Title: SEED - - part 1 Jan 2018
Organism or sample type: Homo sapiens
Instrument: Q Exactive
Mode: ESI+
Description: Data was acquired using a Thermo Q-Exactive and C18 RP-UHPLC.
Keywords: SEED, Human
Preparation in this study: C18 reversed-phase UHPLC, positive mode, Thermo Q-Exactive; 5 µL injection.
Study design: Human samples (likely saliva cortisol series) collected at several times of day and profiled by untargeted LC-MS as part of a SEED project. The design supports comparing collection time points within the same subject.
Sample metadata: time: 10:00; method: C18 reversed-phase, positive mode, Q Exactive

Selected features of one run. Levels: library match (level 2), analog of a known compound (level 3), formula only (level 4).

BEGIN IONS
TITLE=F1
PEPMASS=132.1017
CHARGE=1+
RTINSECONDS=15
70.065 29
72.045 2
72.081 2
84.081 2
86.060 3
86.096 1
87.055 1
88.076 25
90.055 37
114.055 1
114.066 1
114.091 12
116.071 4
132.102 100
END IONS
Composition C6H14NO2+; not identified further.
Peak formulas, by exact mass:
  132.102 = C6H14NO2+ precursor
  116.071 = C5H10NO2+ (loss of CH4)
  114.091 = C6H12NO+ (loss of H2O)
  90.055 = C3H8NO2+ (loss of C3H6)
  88.076 = C4H10NO+ (loss of C2H4O)
  86.060 = C4H8NO+ (loss of C2H6O)
  84.081 = C5H10N+ (loss of CH4O2)
  72.081 = C4H10N+ (loss of C2H4O2)
  72.045 = C3H6NO+ (loss of C3H8O)
  70.065 = C4H8N+ (loss of C2H6O2)

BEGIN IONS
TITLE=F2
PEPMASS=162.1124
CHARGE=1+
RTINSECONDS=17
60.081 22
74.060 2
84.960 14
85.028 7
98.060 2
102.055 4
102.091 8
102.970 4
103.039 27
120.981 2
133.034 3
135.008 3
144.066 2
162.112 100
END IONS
Composition C7H16NO3+; not identified further.
Peak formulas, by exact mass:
  162.112 = C7H16NO3+ precursor
  103.039 = C4H7O3+ (loss of C3H9N)
  102.091 = C5H12NO+ (loss of C2H4O2)
  102.055 = C4H8NO2+ (loss of C3H8O)
  98.060 = C5H8NO+ (loss of C2H8O2)
  85.028 = C4H5O2+ (loss of C3H11NO)
  74.060 = C3H8NO+ (loss of C4H8O2)
  60.081 = C3H10N+

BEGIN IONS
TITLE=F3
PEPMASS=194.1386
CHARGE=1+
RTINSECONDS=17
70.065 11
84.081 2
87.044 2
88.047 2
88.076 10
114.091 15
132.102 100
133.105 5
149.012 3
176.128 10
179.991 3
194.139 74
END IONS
Likely formula C8H19NO4 ([M+H]+, ion C8H20NO4+). Class: Organonitrogen compounds.
Chance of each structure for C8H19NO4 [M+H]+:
  2-[2-(2-hydroxyethoxy)ethyl-(2-hydroxyethyl)amino]ethanol, OCCOCCN(CCO)CCO, p=0.35
  none of these, p=0.65
Peak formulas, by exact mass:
  194.139 = C8H20NO4+ precursor
  176.128 = C8H18NO3+ (loss of H2O)
  132.102 = C6H14NO2+ (loss of C2H6O2)
  114.091 = C6H12NO+ (loss of C2H8O3)
  88.076 = C4H10NO+
  70.065 = C4H8N+

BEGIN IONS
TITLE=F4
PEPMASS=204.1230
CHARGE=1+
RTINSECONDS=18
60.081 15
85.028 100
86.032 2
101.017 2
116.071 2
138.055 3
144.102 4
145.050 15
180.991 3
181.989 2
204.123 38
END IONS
Putatively Acetylcarnitine (C9H18NO4, [M]+): CC(=O)OC(CC(=O)O)C[N+](C)(C)C. Class: Fatty Acyls.
Peak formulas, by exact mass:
  204.123 = C9H18NO4+ precursor
  145.050 = C6H9O4+ (loss of C3H9N)
  144.102 = C7H14NO2+ (loss of C2H4O2)
  85.028 = C4H5O2+ acylcarnitine marker
  60.081 = C3H10N+ protonated trimethylamine

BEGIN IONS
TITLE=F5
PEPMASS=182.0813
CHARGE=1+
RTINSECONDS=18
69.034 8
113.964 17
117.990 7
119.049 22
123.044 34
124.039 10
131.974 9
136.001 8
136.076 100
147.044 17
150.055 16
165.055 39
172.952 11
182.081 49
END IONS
Level 3: C9H11NO3 | [M+H]+ | Tyrosine or isomer | C(=O)(O)C(N)Cc1ccc(O)cc1. Class: Carboxylic acids and derivatives.
Peak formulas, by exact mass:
  182.081 = C9H12NO3+ precursor
  165.055 = C9H9O3+ (loss of NH3)
  147.044 = C9H7O2+ (loss of H2O + NH3)
  136.076 = C8H10NO+ (loss of CH2O2)
  123.044 = C7H7O2+ (loss of C2H5NO)
  119.049 = C8H7O+ (loss of CH5NO2)

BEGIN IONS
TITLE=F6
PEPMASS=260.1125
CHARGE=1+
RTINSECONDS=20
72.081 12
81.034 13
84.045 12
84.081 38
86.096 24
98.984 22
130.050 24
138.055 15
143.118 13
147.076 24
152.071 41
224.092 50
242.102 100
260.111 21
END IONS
Likely formula C11H17NO6 ([M+H]+, ion C11H18NO6+).
Peak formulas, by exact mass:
  260.111 = C11H18NO6+ precursor
  242.102 = C11H16NO5+ (loss of H2O)
  224.092 = C11H14NO4+ (loss of 2 H2O)
  152.071 = C8H10NO2+
  138.055 = C7H8NO2+
  130.050 = C5H8NO3+
  86.096 = C5H12N+
  84.081 = C5H10N+
  84.045 = C4H6NO+
  81.034 = C5H5O+
  72.081 = C4H10N+

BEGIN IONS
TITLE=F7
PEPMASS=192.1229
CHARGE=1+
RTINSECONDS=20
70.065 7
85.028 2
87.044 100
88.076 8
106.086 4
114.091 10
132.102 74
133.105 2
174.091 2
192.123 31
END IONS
Composition C8H18NO4+; not identified further. Class: Carboxylic acids and derivatives.
Peak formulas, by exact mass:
  192.123 = C8H18NO4+ precursor
  132.102 = C6H14NO2+ (loss of C2H4O2)
  114.091 = C6H12NO+ (loss of C2H6O3)
  88.076 = C4H10NO+
  87.044 = C4H7O2+
  70.065 = C4H8N+

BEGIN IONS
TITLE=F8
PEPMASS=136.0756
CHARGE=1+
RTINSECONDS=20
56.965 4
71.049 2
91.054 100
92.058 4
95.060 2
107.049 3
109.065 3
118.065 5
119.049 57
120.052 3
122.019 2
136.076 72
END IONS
Composition C8H10NO+; not identified further. Possibly formed in the source.
Peak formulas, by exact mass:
  136.076 = C8H10NO+ precursor
  119.049 = C8H7O+ (loss of NH3)
  118.065 = C8H8N+ (loss of H2O)
  91.054 = C7H7+ (loss of CH3NO)

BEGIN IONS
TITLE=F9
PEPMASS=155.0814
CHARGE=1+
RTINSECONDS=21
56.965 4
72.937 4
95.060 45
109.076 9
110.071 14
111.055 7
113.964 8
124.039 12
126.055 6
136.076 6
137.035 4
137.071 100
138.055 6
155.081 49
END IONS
Likely formula C7H10N2O2 ([M+H]+, ion C7H11N2O2+).
Chance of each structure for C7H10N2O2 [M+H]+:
  3-(1-methylimidazol-4-yl)propanoic acid, Cn1cnc(CCC(=O)O)c1, p=0.13
  none of these, p=0.87
Peak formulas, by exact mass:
  155.081 = C7H11N2O2+ precursor
  138.055 = C7H8NO2+ (loss of NH3)
  137.071 = C7H9N2O+ (loss of H2O)
  126.055 = C6H8NO2+ (loss of CH3N)
  124.039 = C6H6NO2+ (loss of CH5N)
  111.055 = C5H7N2O+ (loss of C2H4O)
  109.076 = C6H9N2+ (loss of CH2O2)
  95.060 = C5H7N2+ (loss of C2H4O2)

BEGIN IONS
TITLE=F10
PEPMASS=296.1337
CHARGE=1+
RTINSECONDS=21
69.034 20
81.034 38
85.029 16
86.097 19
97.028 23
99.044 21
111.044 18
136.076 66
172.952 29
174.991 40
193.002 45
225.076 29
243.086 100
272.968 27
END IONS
Composition C11H22NO8+; not identified further.
Peak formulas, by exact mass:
  243.086 = C11H15O6+ (loss of 2 H2O + NH3)
  225.076 = C11H13O5+ (loss of H9NO3)
  111.044 = C6H7O2+
  99.044 = C5H7O2+
  97.028 = C5H5O2+
  85.029 = C4H5O2+
  81.034 = C5H5O+
  69.034 = C4H5O+

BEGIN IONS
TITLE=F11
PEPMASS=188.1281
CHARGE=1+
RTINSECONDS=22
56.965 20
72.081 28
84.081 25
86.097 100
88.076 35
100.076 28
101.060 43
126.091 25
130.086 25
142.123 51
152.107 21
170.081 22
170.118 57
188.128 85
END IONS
Likely formula C9H17NO3 ([M+H]+, ion C9H18NO3+).
Peak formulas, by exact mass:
  188.128 = C9H18NO3+ precursor
  170.118 = C9H16NO2+ (loss of H2O)
  152.107 = C9H14NO+ (loss of 2 H2O)
  142.123 = C8H16NO+ (loss of CH2O2)
  130.086 = C6H12NO2+ (loss of C3H6O)
  126.091 = C7H12NO+ (loss of C2H6O2)
  101.060 = C5H9O2+ (loss of C4H9NO)
  100.076 = C5H10NO+ (loss of C4H8O2)
  88.076 = C4H10NO+
  86.097 = C5H12N+
  84.081 = C5H10N+
  72.081 = C4H10N+

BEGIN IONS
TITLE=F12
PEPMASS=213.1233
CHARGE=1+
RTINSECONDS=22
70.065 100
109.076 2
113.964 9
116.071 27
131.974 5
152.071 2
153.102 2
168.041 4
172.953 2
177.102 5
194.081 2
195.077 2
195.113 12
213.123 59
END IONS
Composition C10H17N2O3+; not identified further. Class: Carboxylic acids and derivatives.
Peak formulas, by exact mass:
  213.123 = C10H17N2O3+ precursor
  195.113 = C10H15N2O2+ (loss of H2O)
  177.102 = C10H13N2O+ (loss of 2 H2O)
  116.071 = C5H10NO2+ (loss of C5H7NO)
  70.065 = C4H8N+

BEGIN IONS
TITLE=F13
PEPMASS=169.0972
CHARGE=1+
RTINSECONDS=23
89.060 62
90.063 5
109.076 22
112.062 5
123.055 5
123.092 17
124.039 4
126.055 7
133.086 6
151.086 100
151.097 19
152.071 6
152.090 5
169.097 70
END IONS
Likely formula C8H12N2O2 ([M+H]+, ion C8H13N2O2+).
Peak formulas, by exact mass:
  169.097 = C8H13N2O2+ precursor
  152.071 = C8H10NO2+ (loss of NH3)
  151.086 = C8H11N2O+ (loss of H2O)
  126.055 = C6H8NO2+ (loss of C2H5N)
  124.039 = C6H6NO2+ (loss of C2H7N)
  123.092 = C7H11N2+ (loss of CH2O2)
  123.055 = C6H7N2O+ (loss of C2H6O)
  109.076 = C6H9N2+ (loss of C2H4O2)

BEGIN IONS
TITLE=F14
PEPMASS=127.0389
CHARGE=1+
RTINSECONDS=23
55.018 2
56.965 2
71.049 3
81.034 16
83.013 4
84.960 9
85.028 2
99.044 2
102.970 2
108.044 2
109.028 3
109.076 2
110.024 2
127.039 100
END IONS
Composition C6H7O3+; not identified further. Class: Pyrans.
Peak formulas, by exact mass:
  127.039 = C6H7O3+ precursor
  109.028 = C6H5O2+ (loss of H2O)
  99.044 = C5H7O2+ (loss of CO)
  85.028 = C4H5O2+ (loss of C2H2O)
  83.013 = C4H3O2+ (loss of C2H4O)
  81.034 = C5H5O+ (loss of CH2O2)
  71.049 = C4H7O+ (loss of C2O2)
  55.018 = C3H3O+ (loss of C3H4O2)

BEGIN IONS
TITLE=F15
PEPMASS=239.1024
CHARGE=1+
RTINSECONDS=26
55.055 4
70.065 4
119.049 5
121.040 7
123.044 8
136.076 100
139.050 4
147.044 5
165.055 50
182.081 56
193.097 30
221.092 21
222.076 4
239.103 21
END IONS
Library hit: Gly-Tyr; C11H14N2O4; [M+H]+; NCC(=O)NC(Cc1ccc(O)cc1)C(=O)O. Compound class: Organic acids and derivatives / Carboxylic acids and derivatives.
Peak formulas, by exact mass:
  239.103 = C11H15N2O4+ precursor
  193.097 = C10H13N2O2+ (loss of CH2O2)
  182.081 = C9H12NO3+ (loss of C2H3NO)
  165.055 = C9H9O3+ (loss of C2H6N2O)
  147.044 = C9H7O2+ (loss of C2H8N2O2)
  136.076 = C8H10NO+ tyrosine immonium
  123.044 = C7H7O2+
  119.049 = C8H7O+

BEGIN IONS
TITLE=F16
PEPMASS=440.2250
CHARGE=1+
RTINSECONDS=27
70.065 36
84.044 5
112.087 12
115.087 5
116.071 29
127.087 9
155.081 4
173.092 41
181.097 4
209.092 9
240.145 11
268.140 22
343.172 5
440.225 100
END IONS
Likely formula C18H29N7O6 ([M+H]+, ion C18H30N7O6+). Class: Polypeptides.
Chance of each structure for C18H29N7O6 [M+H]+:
  N=C(N)NCCCC(NC(=O)C1CCC(=O)N1)C(=O)NCC(=O)N1CCCC1C(=O)O (in silico), p=0.21
  none of these, p=0.79
Peak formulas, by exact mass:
  440.225 = C18H30N7O6+ precursor
  343.172 = C13H23N6O5+ (loss of C5H7NO)
  268.140 = C11H18N5O3+
  209.092 = C10H13N2O3+
  181.097 = C9H13N2O2+
  173.092 = C7H13N2O3+
  155.081 = C7H11N2O2+
  127.087 = C6H11N2O+
  116.071 = C5H10NO2+
  115.087 = C5H11N2O+
  112.087 = C5H10N3+
  84.044 = C4H6NO+
  70.065 = C4H8N+

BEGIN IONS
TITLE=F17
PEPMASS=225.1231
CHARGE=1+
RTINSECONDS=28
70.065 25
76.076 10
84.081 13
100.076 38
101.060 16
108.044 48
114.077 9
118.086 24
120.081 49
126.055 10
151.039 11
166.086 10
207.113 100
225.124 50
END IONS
Likely formula C11H16N2O3 ([M+H]+, ion C11H17N2O3+).
Peak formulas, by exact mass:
  225.124 = C11H17N2O3+ precursor
  207.113 = C11H15N2O2+ (loss of H2O)
  166.086 = C9H12NO2+ (loss of C2H5NO)
  151.039 = C8H7O3+ (loss of C3H10N2)
  126.055 = C6H8NO2+ (loss of C5H9NO)
  120.081 = C8H10N+
  118.086 = C5H12NO2+
  108.044 = C6H6NO+
  101.060 = C5H9O2+
  100.076 = C5H10NO+
  84.081 = C5H10N+
  76.076 = C3H10NO+
  70.065 = C4H8N+

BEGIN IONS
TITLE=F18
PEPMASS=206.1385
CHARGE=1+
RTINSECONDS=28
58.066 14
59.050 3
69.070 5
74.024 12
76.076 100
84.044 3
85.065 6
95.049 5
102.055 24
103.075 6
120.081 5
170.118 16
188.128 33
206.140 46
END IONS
[M+H]+ of Dexpanthenol (C9H19NO4); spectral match. CC(C)(CO)C(O)C(=O)NCCCO. Compound class: Lipids and lipid-like molecules / Fatty Acyls.
Peak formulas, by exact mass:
  206.140 = C9H20NO4+ precursor
  188.128 = C9H18NO3+ (loss of H2O)
  170.118 = C9H16NO2+ (loss of 2 H2O)
  103.075 = C5H11O2+
  102.055 = C4H8NO2+
  95.049 = C6H7O+
  85.065 = C5H9O+
  84.044 = C4H6NO+
  76.076 = C3H10NO+
  74.024 = C2H4NO2+
  69.070 = C5H9+
  59.050 = C3H7O+
  58.066 = C3H8N+

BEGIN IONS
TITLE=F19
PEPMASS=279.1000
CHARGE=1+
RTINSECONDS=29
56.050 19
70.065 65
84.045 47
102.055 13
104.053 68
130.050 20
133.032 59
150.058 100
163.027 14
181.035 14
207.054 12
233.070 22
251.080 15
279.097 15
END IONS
[M+H]+ of C10H18N2O5S. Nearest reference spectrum gamma-Glutamylmethionine, CSCCC(NC(=O)CCC(N)C(=O)O)C(=O)O; the fit is partial, so an isomer is as likely. Compound class: Carboxylic acids and derivatives.
Peak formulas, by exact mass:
  150.058 = C5H12NO2S+
  133.032 = C5H9O2S+
  130.050 = C5H8NO3+
  104.053 = C4H10NS+
  102.055 = C4H8NO2+
  84.045 = C4H6NO+
  56.050 = C3H6N+

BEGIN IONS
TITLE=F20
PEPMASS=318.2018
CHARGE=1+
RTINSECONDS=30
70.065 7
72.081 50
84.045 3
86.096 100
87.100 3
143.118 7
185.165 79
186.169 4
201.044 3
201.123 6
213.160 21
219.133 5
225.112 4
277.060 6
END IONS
Likely formula C14H27N3O5 ([M+H]+, ion C14H28N3O5+). Class: Polypeptides.
Chance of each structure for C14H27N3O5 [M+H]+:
  Val-Ile-Ser, CCC(C)C(NC(=O)C(N)C(C)C)C(=O)NC(CO)C(=O)O, p=0.13
  Val-Leu-Ser, CC(C)CC(NC(=O)C(N)C(C)C)C(=O)NC(CO)C(=O)O, p=0.06
  Ile-Val-Ser, CCC(C)C(N)C(=O)NC(C(=O)NC(CO)C(=O)O)C(C)C, p=0.06
  Leu-Val-Ser, CC(C)CC(N)C(=O)NC(C(=O)NC(CO)C(=O)O)C(C)C, p=0.03
  none of these, p=0.72
Peak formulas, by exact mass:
  225.112 = C12H17O4+ (loss of C2H11N3O)
  219.133 = C9H19N2O4+ (loss of C5H9NO)
  213.160 = C11H21N2O2+
  201.123 = C9H17N2O3+
  185.165 = C10H21N2O+
  143.118 = C7H15N2O+
  86.096 = C5H12N+
  72.081 = C4H10N+
  70.065 = C4H8N+

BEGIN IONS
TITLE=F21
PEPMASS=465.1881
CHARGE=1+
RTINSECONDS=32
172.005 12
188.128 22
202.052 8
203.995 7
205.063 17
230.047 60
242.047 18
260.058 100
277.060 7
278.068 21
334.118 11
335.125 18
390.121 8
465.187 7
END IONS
No confident match or formula.

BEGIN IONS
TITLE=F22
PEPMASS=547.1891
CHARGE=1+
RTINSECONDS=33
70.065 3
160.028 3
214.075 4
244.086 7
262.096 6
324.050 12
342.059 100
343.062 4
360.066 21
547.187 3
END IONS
Not annotated.

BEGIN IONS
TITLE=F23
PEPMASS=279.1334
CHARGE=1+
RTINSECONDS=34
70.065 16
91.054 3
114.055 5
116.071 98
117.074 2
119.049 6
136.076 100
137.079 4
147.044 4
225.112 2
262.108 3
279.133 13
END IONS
[M+H]+ of tyrosyl-proline (C14H18N2O4); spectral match. NC(Cc1ccc(O)cc1)C(=O)N1CCCC1C(=O)O. Class: Carboxylic acids and derivatives.
Peak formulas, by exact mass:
  279.133 = C14H19N2O4+ precursor
  262.108 = C14H16NO4+ (loss of NH3)
  147.044 = C9H7O2+
  136.076 = C8H10NO+ tyrosine immonium
  119.049 = C8H7O+
  116.071 = C5H10NO2+
  114.055 = C5H8NO2+
  91.054 = C7H7+ benzyl/tropylium
  70.065 = C4H8N+ pyrrolinium (proline/pyrrolidine immonium)

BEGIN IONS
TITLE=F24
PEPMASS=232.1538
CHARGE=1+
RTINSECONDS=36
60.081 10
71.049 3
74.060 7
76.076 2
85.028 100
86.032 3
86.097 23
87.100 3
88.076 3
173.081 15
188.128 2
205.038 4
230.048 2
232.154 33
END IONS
Fragments are those of a acylcarnitine. Mass fits CAR 4:0, C11H21NO4, as [M+H]+. Branching and the place of the chain on the backbone are not determined.
Peak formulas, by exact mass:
  232.154 = C11H22NO4+ precursor
  173.081 = C8H13O4+ (loss of C3H9N)
  86.097 = C5H12N+
  85.028 = C4H5O2+
  74.060 = C3H8NO+
  60.081 = C3H10N+

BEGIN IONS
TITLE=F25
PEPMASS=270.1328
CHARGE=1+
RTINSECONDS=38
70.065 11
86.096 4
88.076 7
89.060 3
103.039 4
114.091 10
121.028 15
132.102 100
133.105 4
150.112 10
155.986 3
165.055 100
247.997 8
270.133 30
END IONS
Likely formula C13H19NO5 ([M+H]+, ion C13H20NO5+). Class: Benzene and substituted derivatives.
Chance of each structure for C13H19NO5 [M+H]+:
  2-[bis(2-hydroxyethyl)amino]ethyl 2-hydroxybenzoate, O=C(OCCN(CCO)CCO)c1ccccc1O, p=0.30
  O=C(OCCN(CCO)CCO)c1ccc(O)cc1 (in silico), p=0.09
  none of these, p=0.61
Peak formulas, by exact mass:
  270.133 = C13H20NO5+ precursor
  165.055 = C9H9O3+
  150.112 = C6H16NO3+
  132.102 = C6H14NO2+
  121.028 = C7H5O2+
  114.091 = C6H12NO+
  88.076 = C4H10NO+
  70.065 = C4H8N+

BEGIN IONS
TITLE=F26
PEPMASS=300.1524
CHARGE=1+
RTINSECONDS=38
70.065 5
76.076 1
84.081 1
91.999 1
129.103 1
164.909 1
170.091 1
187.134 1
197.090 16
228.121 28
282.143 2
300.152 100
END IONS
No confident match or formula.

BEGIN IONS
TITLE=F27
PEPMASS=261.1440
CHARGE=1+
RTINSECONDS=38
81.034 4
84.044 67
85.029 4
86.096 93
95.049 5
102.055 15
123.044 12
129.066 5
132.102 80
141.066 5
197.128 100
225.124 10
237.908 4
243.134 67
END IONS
Likely formula C11H20N2O5 ([M+H]+, ion C11H21N2O5+). Class: Carboxylic acids and derivatives.
Chance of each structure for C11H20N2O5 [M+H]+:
  glutamylisoleucine, CCC(C)C(NC(=O)C(N)CCC(=O)O)C(=O)O, p=0.43
  Glu-Leu, CC(C)CC(NC(=O)C(N)CCC(=O)O)C(=O)O, p=0.03
  gamma-Glu-Ile, CCC(C)C(NC(=O)CCC(N)C(=O)O)C(=O)O, p=0.03
  none of these, p=0.51
Peak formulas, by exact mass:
  243.134 = C11H19N2O4+ (loss of H2O)
  225.124 = C11H17N2O3+ (loss of 2 H2O)
  197.128 = C10H17N2O2+ (loss of CH2O2 + H2O)
  141.066 = C6H9N2O2+
  132.102 = C6H14NO2+
  129.066 = C5H9N2O2+
  123.044 = C7H7O2+
  102.055 = C4H8NO2+
  95.049 = C6H7O+
  86.096 = C5H12N+
  85.029 = C4H5O2+
  84.044 = C4H6NO+

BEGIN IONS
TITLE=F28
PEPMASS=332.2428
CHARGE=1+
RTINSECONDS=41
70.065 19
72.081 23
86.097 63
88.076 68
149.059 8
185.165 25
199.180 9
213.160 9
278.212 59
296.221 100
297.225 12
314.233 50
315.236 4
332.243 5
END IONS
Composition C17H34NO5+; not identified further.
Chance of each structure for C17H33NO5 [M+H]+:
  OCC1C(O)C(O)C(O)CN1CCCCCC1(O)CCCCC1, p=0.11
  none of these, p=0.89
Peak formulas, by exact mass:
  332.243 = C17H34NO5+ precursor
  314.233 = C17H32NO4+ (loss of H2O)
  296.221 = C17H30NO3+ (loss of 2 H2O)
  278.212 = C17H28NO2+ (loss of 3 H2O)
  149.059 = C9H9O2+
  88.076 = C4H10NO+
  86.097 = C5H12N+
  72.081 = C4H10N+
  70.065 = C4H8N+

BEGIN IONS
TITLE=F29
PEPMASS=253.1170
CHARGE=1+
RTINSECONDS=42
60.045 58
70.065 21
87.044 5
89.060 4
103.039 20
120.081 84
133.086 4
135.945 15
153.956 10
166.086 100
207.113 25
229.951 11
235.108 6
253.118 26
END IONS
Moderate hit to Ser-phe, NC(CO)C(=O)NC(Cc1ccccc1)C(=O)O; C12H16N2O4 as [M+H]+. The formula is firmer than the structure. (Organic acids and derivatives / Carboxylic acids and derivatives).
Peak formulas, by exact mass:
  253.118 = C12H17N2O4+ precursor
  235.108 = C12H15N2O3+ (loss of H2O)
  207.113 = C11H15N2O2+ (loss of CH2O2)
  166.086 = C9H12NO2+ (loss of C3H5NO2)
  120.081 = C8H10N+
  70.065 = C4H8N+
  60.045 = C2H6NO+

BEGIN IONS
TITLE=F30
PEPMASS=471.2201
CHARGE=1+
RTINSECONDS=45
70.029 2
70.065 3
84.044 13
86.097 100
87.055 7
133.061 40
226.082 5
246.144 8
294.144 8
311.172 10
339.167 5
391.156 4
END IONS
Likely formula C19H30N6O8 ([M+H]+, ion C19H31N6O8+). Class: Polypeptides.
Chance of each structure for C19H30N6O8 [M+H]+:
  CC(C)CC(NC(=O)C(CC(N)=O)NC(=O)C1CCC(=O)N1)C(=O)NC(CC(N)=O)C(=O)O (in silico), p=0.20
  none of these, p=0.80
Peak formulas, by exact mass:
  339.167 = C15H23N4O5+
  294.144 = C14H20N3O4+
  246.144 = C10H20N3O4+
  226.082 = C9H12N3O4+
  133.061 = C4H9N2O3+
  87.055 = C3H7N2O+
  86.097 = C5H12N+
  84.044 = C4H6NO+

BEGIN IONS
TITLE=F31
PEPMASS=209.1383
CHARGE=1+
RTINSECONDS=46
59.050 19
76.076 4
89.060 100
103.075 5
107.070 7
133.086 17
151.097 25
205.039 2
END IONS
Composition C9H21O5+; not identified further. Class: Organooxygen compounds.
Peak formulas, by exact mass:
  151.097 = C6H15O4+ (loss of C3H6O)
  133.086 = C6H13O3+ (loss of C3H8O2)
  107.070 = C4H11O3+
  103.075 = C5H11O2+
  89.060 = C4H9O2+
  59.050 = C3H7O+

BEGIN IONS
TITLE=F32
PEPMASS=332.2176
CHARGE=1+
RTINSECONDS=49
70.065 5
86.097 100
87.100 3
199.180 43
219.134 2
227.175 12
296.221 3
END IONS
Likely formula C15H29N3O5 ([M+H]+, ion C15H30N3O5+). Class: Polypeptides.
Peak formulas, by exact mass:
  227.175 = C12H23N2O2+
  199.180 = C11H23N2O+
  86.097 = C5H12N+
  70.065 = C4H8N+

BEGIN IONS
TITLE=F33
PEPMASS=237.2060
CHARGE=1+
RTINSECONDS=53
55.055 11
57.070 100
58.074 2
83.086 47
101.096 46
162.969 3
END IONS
Composition C12H29O4+; not identified further. Class: Organooxygen compounds.
Peak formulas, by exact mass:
  101.096 = C6H13O+
  83.086 = C6H11+
  57.070 = C4H9+
  55.055 = C4H7+
